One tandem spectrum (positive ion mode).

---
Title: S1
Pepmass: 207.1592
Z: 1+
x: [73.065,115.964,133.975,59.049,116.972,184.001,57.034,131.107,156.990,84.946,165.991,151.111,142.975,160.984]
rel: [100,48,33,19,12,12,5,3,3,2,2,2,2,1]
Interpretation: Ion C10H23O4+, likely [M+H]+ of C10H22O4; structure open. Likely class: Organooxygen compounds. RT 7.0 min.
Structure candidates for C10H22O4 [M+H]+, most likely first: COCC(C)OCC(C)OCC(C)O, p=0.26; 2-[2-(2-methoxypropoxy)propoxy]propan-1-ol, COC(C)COC(C)COC(C)CO, p=0.07; 3-[3-(3-methoxypropoxy)propoxy]propan-1-ol, COCCCOCCCOCCCO, p=0.04; none of these, p=0.63
Peak assignments: 57.034 C3H5O+; 59.049 C3H7O+; 73.065 C4H9O+

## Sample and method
Instrument: Q Exactive
Study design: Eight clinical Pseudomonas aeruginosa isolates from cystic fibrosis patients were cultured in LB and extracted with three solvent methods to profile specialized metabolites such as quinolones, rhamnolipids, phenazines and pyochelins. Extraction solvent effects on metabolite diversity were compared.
Sample metadata: run type: blank
Title: P aeruginosa specialized metabolome
Tags: cystic fibrosis, pseudomonas
